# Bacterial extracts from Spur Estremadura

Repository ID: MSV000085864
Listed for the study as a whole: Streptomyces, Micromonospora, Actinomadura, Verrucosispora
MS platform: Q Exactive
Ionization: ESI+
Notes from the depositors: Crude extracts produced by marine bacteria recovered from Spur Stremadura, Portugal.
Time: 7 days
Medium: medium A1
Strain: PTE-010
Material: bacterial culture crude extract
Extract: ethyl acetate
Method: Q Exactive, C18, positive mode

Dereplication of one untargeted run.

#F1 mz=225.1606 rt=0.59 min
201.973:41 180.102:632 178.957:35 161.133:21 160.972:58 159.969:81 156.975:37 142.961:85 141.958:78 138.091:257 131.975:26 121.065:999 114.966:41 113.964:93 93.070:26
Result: Composition C12H21N2O2+; not identified further.
Annotated peaks: 180.102 C10H14NO2+ loss of C2H7N | 138.091 C8H12NO+ loss of C4H9NO | 121.065 C8H9O+ loss of C4H12N2O

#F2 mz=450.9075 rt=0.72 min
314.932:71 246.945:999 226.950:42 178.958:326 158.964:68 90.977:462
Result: Not annotated.

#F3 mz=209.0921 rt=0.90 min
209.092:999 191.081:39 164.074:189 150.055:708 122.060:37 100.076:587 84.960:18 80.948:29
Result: Likely formula C10H12N2O3 ([M+H]+, ion C10H13N2O3+).
Annotated peaks: 209.092 C10H13N2O3+ (precursor) | 191.081 C10H11N2O2+ loss of H2O | 150.055 C8H8NO2+ loss of C2H5NO | 122.060 C7H8NO+ loss of C3H5NO2 | 100.076 C5H10NO+ loss of C5H3NO2

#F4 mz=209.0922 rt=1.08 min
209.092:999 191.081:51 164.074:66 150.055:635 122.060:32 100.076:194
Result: Likely formula C10H12N2O3 ([M+H]+, ion C10H13N2O3+).
Annotated peaks: 209.092 C10H13N2O3+ (precursor) | 191.081 C10H11N2O2+ loss of H2O | 150.055 C8H8NO2+ loss of C2H5NO | 122.060 C7H8NO+ loss of C3H5NO2 | 100.076 C5H10NO+ loss of C5H3NO2

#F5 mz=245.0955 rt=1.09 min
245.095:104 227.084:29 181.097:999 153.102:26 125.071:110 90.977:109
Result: Likely formula C10H16N2O3S ([M+H]+, ion C10H17N2O3S+). Class: Carboxylic acids and derivatives.
Annotated peaks: 245.095 C10H17N2O3S+ (precursor) | 181.097 C9H13N2O2+ loss of CH4OS | 125.071 C6H9N2O+ loss of C4H8O2S
Ranked candidates for C10H16N2O3S [M+H]+: Cyclo(L-Pro-OMet), C[S+]([O-])CCC1NC(=O)C2CCCN2C1=O (24%) | not listed (76%)

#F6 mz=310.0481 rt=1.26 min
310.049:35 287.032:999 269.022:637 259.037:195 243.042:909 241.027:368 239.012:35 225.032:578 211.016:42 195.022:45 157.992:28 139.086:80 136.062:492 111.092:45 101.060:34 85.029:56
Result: No confident match or formula.

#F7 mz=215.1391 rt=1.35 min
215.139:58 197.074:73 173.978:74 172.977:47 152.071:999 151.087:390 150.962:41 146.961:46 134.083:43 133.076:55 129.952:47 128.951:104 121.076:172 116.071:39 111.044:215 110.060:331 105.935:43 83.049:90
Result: Composition C10H19N2O3+; not identified further.
Annotated peaks: 215.139 C10H19N2O3+ (precursor) | 152.071 C8H10NO2+ loss of C2H9NO | 151.087 C8H11N2O+ loss of C2H8O2 | 133.076 C8H9N2+ loss of C2H10O3 | 121.076 C7H9N2+ loss of C3H10O3 | 111.044 C6H7O2+ loss of C4H12N2O | 110.060 C6H8NO+ loss of C4H11NO2 | 83.049 C5H7O+ loss of C5H12N2O2

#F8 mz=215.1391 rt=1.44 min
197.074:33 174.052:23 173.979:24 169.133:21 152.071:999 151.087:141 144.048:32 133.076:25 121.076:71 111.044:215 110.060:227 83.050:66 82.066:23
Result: Composition C10H19N2O3+; not identified further.
Annotated peaks: 152.071 C8H10NO2+ loss of C2H9NO | 151.087 C8H11N2O+ loss of C2H8O2 | 121.076 C7H9N2+ loss of C3H10O3 | 111.044 C6H7O2+ loss of C4H12N2O | 110.060 C6H8NO+ loss of C4H11NO2 | 83.050 C5H7O+ loss of C5H12N2O2

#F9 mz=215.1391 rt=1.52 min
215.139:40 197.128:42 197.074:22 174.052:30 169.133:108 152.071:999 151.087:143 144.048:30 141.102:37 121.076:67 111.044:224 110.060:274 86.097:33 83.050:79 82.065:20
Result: Composition C10H19N2O3+; not identified further.
Annotated peaks: 215.139 C10H19N2O3+ (precursor) | 197.128 C10H17N2O2+ loss of H2O | 169.133 C9H17N2O+ loss of CH2O2 | 152.071 C8H10NO2+ loss of C2H9NO | 151.087 C8H11N2O+ loss of C2H8O2 | 121.076 C7H9N2+ loss of C3H10O3 | 111.044 C6H7O2+ loss of C4H12N2O | 110.060 C6H8NO+ loss of C4H11NO2 | 83.050 C5H7O+ loss of C5H12N2O2

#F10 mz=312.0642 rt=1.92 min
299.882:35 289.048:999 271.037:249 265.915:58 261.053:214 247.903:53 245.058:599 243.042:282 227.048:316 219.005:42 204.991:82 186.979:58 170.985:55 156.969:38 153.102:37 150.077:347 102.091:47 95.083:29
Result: Not annotated.

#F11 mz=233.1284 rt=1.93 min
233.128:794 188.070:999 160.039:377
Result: Likely formula C13H16N2O2 ([M+H]+, ion C13H17N2O2+).
Annotated peaks: 233.128 C13H17N2O2+ (precursor) | 188.070 C11H10NO2+ loss of C2H7N | 160.039 C9H6NO2+ loss of C4H11N
Ranked candidates for C13H16N2O2 [M+H]+: 2-[3-(dimethylamino)propyl]isoindole-1,3-dione, CN(C)CCCN1C(=O)c2ccccc2C1=O (48%) | 2-[3-(ethylamino)propyl]isoindole-1,3-dione, CCNCCCN1C(=O)c2ccccc2C1=O (9%) | not listed (43%)

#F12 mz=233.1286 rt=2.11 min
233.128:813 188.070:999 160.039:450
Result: Likely formula C13H16N2O2 ([M+H]+, ion C13H17N2O2+).
Annotated peaks: 233.128 C13H17N2O2+ (precursor) | 188.070 C11H10NO2+ loss of C2H7N | 160.039 C9H6NO2+ loss of C4H11N
Ranked candidates for C13H16N2O2 [M+H]+: 2-[3-(dimethylamino)propyl]isoindole-1,3-dione, CN(C)CCCN1C(=O)c2ccccc2C1=O (20%) | 2-[3-(ethylamino)propyl]isoindole-1,3-dione, CCNCCCN1C(=O)c2ccccc2C1=O (15%) | not listed (65%)

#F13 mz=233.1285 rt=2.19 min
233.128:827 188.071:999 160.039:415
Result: Likely formula C13H16N2O2 ([M+H]+, ion C13H17N2O2+).
Annotated peaks: 233.128 C13H17N2O2+ (precursor) | 188.071 C11H10NO2+ loss of C2H7N | 160.039 C9H6NO2+ loss of C4H11N
Ranked candidates for C13H16N2O2 [M+H]+: 2-[3-(dimethylamino)propyl]isoindole-1,3-dione, CN(C)CCCN1C(=O)c2ccccc2C1=O (15%) | not listed (85%)

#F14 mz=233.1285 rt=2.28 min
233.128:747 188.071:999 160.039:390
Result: Likely formula C13H16N2O2 ([M+H]+, ion C13H17N2O2+).
Annotated peaks: 233.128 C13H17N2O2+ (precursor) | 188.071 C11H10NO2+ loss of C2H7N | 160.039 C9H6NO2+ loss of C4H11N
Ranked candidates for C13H16N2O2 [M+H]+: 2-[3-(dimethylamino)propyl]isoindole-1,3-dione, CN(C)CCCN1C(=O)c2ccccc2C1=O (15%) | not listed (85%)

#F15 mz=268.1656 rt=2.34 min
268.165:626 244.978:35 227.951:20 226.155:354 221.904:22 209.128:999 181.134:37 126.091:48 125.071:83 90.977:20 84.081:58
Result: Likely formula C13H21N3O3 ([M+H]+, ion C13H22N3O3+).
Annotated peaks: 268.165 C13H22N3O3+ (precursor) | 226.155 C11H20N3O2+ loss of C2H2O | 209.128 C11H17N2O2+ loss of C2H5NO | 126.091 C7H12NO+ loss of C6H10N2O2 | 125.071 C6H9N2O+ loss of C7H13NO2 | 84.081 C5H10N+ loss of C8H12N2O3
Ranked candidates for C13H21N3O3 [M+H]+: CC(=O)NCCCCC1NC(=O)C2CCCN2C1=O (in silico) (21%) | not listed (79%)

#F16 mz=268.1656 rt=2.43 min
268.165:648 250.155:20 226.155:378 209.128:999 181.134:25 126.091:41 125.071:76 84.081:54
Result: Likely formula C13H21N3O3 ([M+H]+, ion C13H22N3O3+).
Annotated peaks: 268.165 C13H22N3O3+ (precursor) | 226.155 C11H20N3O2+ loss of C2H2O | 209.128 C11H17N2O2+ loss of C2H5NO | 126.091 C7H12NO+ loss of C6H10N2O2 | 125.071 C6H9N2O+ loss of C7H13NO2 | 84.081 C5H10N+ loss of C8H12N2O3
Ranked candidates for C13H21N3O3 [M+H]+: CC(=O)NCCCCC1NC(=O)C2CCCN2C1=O (in silico) (21%) | not listed (79%)

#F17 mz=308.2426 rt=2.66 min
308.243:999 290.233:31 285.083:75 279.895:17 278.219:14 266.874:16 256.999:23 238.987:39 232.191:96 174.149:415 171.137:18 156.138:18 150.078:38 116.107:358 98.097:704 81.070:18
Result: Likely formula C15H33NO5 ([M+H]+, ion C15H34NO5+).
Annotated peaks: 308.243 C15H34NO5+ (precursor) | 290.233 C15H32NO4+ loss of H2O | 232.191 C12H26NO3+ loss of C3H8O2 | 174.149 C9H20NO2+ loss of C6H14O3 | 116.107 C6H14NO+ loss of C9H20O4 | 98.097 C6H12N+

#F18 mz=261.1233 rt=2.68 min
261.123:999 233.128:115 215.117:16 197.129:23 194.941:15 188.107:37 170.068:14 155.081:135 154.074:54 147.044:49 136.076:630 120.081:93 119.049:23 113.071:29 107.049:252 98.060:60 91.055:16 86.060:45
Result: [M+H]+ of C14H16N2O3. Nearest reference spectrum cyclo(tyrosyl-prolyl), O=C1C(Cc2ccc(O)cc2)N=C(O)C2CCCN12; the fit is partial, so an isomer is as likely.
Annotated peaks: 261.123 C14H17N2O3+ (precursor) | 233.128 C13H17N2O2+ loss of CO | 188.107 C12H14NO+ loss of C2H3NO2 | 155.081 C7H11N2O2+ loss of C7H6O | 147.044 C9H7O2+ loss of C5H10N2O | 136.076 C8H10NO+ loss of C6H7NO2 | 119.049 C8H7O+ loss of C6H10N2O2 | 113.071 C5H9N2O+ loss of C9H8O2 | 107.049 C7H7O+ loss of C7H10N2O2 | 98.060 C5H8NO+ loss of C9H9NO2

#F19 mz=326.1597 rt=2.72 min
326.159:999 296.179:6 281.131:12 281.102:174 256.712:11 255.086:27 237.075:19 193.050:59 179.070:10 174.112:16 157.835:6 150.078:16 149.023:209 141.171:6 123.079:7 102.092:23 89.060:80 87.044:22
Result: Composition C16H24NO6+; not identified further.
Annotated peaks: 326.159 C16H24NO6+ (precursor) | 281.102 C14H17O6+ loss of C2H7N | 255.086 C12H15O6+ loss of C4H9N | 237.075 C12H13O5+ loss of C4H11NO | 193.050 C10H9O4+ loss of C6H15NO2 | 179.070 C10H11O3+ loss of C6H13NO3 | 174.112 C8H16NO3+ loss of C8H8O3 | 149.023 C8H5O3+ loss of C8H19NO3 | 102.092 C5H12NO+ | 89.060 C4H9O2+ | 87.044 C4H7O2+

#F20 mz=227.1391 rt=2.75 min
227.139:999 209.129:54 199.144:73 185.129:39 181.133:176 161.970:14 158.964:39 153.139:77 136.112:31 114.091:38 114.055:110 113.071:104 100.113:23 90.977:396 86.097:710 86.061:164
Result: Likely formula C11H18N2O3 ([M+H]+, ion C11H19N2O3+).
Annotated peaks: 227.139 C11H19N2O3+ (precursor) | 209.129 C11H17N2O2+ loss of H2O | 199.144 C10H19N2O2+ loss of CO | 185.129 C9H17N2O2+ loss of C2H2O | 181.133 C10H17N2O+ loss of CH2O2 | 153.139 C9H17N2+ loss of C2H2O3 | 136.112 C9H14N+ loss of C2H5NO3 | 114.091 C6H12NO+ loss of C5H7NO2 | 114.055 C5H8NO2+ loss of C6H11NO | 113.071 C5H9N2O+ loss of C6H10O2 | 86.097 C5H12N+ loss of C6H7NO3 | 86.061 C4H8NO+ loss of C7H11NO2
Ranked candidates for C11H18N2O3 [M+H]+: cyclo(L-Leu-L-4-Hyp), CC(C)CC1NC(=O)C2CC(O)CN2C1=O (9%) | CCC(C)C1NC(=O)C2CC(O)CN2C1=O (8%) | CC(C)CC1NC(=O)C2C(O)CCN2C1=O (7%) | CC(C)CC1N=C(O)C2CCC(O)N2C1=O (3%) | not listed (73%)
